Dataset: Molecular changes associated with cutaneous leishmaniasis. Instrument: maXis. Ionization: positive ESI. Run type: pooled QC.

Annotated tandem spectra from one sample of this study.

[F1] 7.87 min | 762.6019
86.099 / 213
125.002 / 144
184.076 / 999 = C12H10NO+
185.080 / 65
Identity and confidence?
Lipid: PC 34:0 (C42H84NO8P, [M+H]+). Sum composition; the individual chains are not resolved.

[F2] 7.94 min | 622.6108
79.057 / 55
81.073 / 74
82.068 / 231
83.073 / 32
93.074 / 45
95.082 / 37
96.083 / 144
97.103 / 45
107.090 / 33
110.100 / 56
234.223 / 35
236.240 / 999
237.243 / 112
250.254 / 179 = C17H32N+
254.250 / 74 = C16H32NO+
254.285 / 200 = C17H36N+
264.270 / 357 = C18H34N+
265.274 / 54
266.283 / 47 = C18H36N+
310.312 / 44 = C20H40NO+
338.343 / 51 = C22H44NO+
605.612 / 38
Annotation?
Lipid: Cer 40:1;O2 (C40H79NO3, [M+H]+).

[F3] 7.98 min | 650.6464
79.057 / 62
81.072 / 58
82.068 / 320
83.088 / 30
93.072 / 39
95.088 / 51
96.084 / 88
236.240 / 315
237.241 / 62
250.255 / 137 = C17H32N+
252.270 / 67 = C17H34N+
264.271 / 999 = C18H34N+
265.275 / 160
282.282 / 121 = C18H36NO+
632.635 / 74 = C42H82NO2+ (loss of H2O)
633.638 / 32
What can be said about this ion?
Fragments are those of a ceramide. Mass fits Cer 42:1;O2, C42H83NO3, as [M+H]+. Sum composition; the individual chains are not resolved.

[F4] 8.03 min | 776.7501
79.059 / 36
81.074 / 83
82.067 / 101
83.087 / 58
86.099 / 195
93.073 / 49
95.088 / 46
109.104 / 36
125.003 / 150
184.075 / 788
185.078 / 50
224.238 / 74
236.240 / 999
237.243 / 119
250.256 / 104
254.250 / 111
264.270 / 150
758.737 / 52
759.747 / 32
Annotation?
No confident match or formula.

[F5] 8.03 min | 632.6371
79.057 / 115
81.071 / 89 = C6H9+
82.067 / 436
85.102 / 38
93.072 / 80
95.077 / 80
96.083 / 136
107.088 / 47
109.089 / 36
135.121 / 58
156.176 / 38
236.240 / 407
237.244 / 119
238.250 / 50
250.254 / 999 = C17H32N+
251.261 / 82
252.268 / 47 = C17H34N+
264.271 / 713 = C18H34N+
265.275 / 135
266.283 / 38
268.266 / 132 = C17H34NO+
282.286 / 74
Annotation?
Lipid: Cer 42:1;O2 (C42H83NO3, [M+H-H2O]+). Only the total of carbons and double bonds is known.

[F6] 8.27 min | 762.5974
86.099 / 167
125.002 / 205
184.076 / 999 = C12H10NO+
185.080 / 51
250.255 / 72 = C17H32N+
Best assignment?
Lipid PC 34:0 (C42H84NO8P, [M+H]+); chains and positions are not fixed.

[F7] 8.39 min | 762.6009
86.099 / 208
125.002 / 119
184.076 / 999 = C12H10NO+
185.079 / 36
What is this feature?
Lipid: PC 34:0 (C42H84NO8P, [M+H]+).

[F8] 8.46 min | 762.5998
86.099 / 161
125.003 / 159
184.076 / 999 = C12H10NO+
185.078 / 79
Which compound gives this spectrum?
[M+H]+ of PC 34:0, C42H84NO8P (rule-based lipid annotation).

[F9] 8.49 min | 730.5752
79.058 / 145
81.073 / 316
83.089 / 386
86.098 / 342
93.073 / 264
95.089 / 254
97.068 / 78
97.105 / 185
98.988 / 111
109.103 / 119
111.083 / 75
121.104 / 96
123.119 / 164
135.119 / 170
184.076 / 999 = C12H10NO+
185.080 / 75
294.318 / 311 = C20H40N+
308.295 / 133 = C20H38NO+
339.291 / 886 = C21H39O3+
340.298 / 181
392.298 / 99 = C27H38NO+
730.575 / 103
What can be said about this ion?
The ion is C41H81NO7P+. Class: Glycerophospholipids.

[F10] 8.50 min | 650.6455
79.057 / 44
81.072 / 88
82.067 / 398
83.071 / 46
83.088 / 94
91.055 / 46 = C7H7+
94.068 / 44
95.091 / 98
96.083 / 89
107.090 / 61
123.118 / 47
236.241 / 185
250.255 / 107 = C17H32N+
251.255 / 69
264.270 / 999 = C18H34N+
265.273 / 170
266.276 / 39
268.301 / 38
282.279 / 246 = C18H36NO+
282.318 / 85
520.587 / 53 = C36H74N+
632.635 / 73 = C42H82NO2+ (loss of H2O)
Identity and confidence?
Cer 18:1;O2/24:0, C42H83NO3, [M+H]+; ceramide by its class-specific fragments.

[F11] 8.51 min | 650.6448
79.058 / 97
81.075 / 57
82.067 / 287
83.088 / 41
93.073 / 64
94.068 / 41
95.087 / 45
96.083 / 82
97.104 / 30
110.100 / 39
236.238 / 171 = C16H30N+
237.238 / 39
250.255 / 107 = C17H32N+
264.270 / 999 = C18H34N+
265.275 / 155
282.282 / 137
282.318 / 109 = C19H40N+
283.281 / 37
283.318 / 53
520.585 / 47 = C36H74N+
632.630 / 40 = C42H82NO2+ (loss of H2O)
633.635 / 38
Identity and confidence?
Cer 18:1;O2/24:0, C42H83NO3, [M+H]+; ceramide by its class-specific fragments. Double-bond positions are not determined.

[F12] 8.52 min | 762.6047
86.100 / 269
125.002 / 195
184.075 / 999 = C12H10NO+
185.079 / 79
Best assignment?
phosphatidylcholine; PC 34:0; C42H84NO8P; [M+H]+. Only the total of carbons and double bonds is known.

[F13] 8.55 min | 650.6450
79.056 / 49
81.072 / 101
82.068 / 247
93.074 / 74
94.070 / 36
95.088 / 95
96.085 / 78
107.085 / 57 = C8H11+
184.073 / 36
236.238 / 157 = C16H30N+
250.257 / 168
254.244 / 44
262.253 / 66 = C18H32N+
264.270 / 999 = C18H34N+
265.276 / 203
268.272 / 48
282.282 / 214 = C18H36NO+
282.317 / 135 = C19H40N+
283.284 / 36
632.629 / 51
633.635 / 49
650.646 / 97 = C42H84NO3+ (precursor)
Best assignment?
ceramide; Cer 18:1;O2/24:0; C42H83NO3; [M+H]+. Double-bond positions are not determined.

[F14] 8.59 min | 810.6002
86.099 / 343
95.087 / 42
125.002 / 152
146.983 / 108 = C4H4O4P+
184.076 / 999 = C12H10NO+
185.080 / 64
627.538 / 37
751.528 / 38
810.601 / 92 = C46H85NO8P+ (precursor)
Best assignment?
C46H85NO8P+; most likely C46H84NO8P as [M+H]+. No structure assigned. Class: Glycerophospholipids.

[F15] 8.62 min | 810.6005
81.073 / 32
86.099 / 342
125.002 / 176
146.984 / 112 = C4H4O4P+
184.076 / 999 = C12H10NO+
185.079 / 58
627.536 / 36
810.602 / 50
Which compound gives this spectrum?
C46H85NO8P+; most likely C46H84NO8P as [M+H]+. No structure assigned. Class: Glycerophospholipids.

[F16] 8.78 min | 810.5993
86.099 / 285
125.002 / 189
146.984 / 76 = C4H4O4P+
184.075 / 999 = C12H10NO+
185.079 / 59
What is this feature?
C46H85NO8P+; most likely C46H84NO8P as [M+H]+. No structure assigned. Class: Glycerophospholipids.

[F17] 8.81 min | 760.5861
86.099 / 189
125.002 / 181
184.075 / 999 = C12H10NO+
185.079 / 46
Which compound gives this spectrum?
[M+H]+ of PC 34:1, C42H82NO8P (rule-based lipid annotation). Only the total of carbons and double bonds is known.
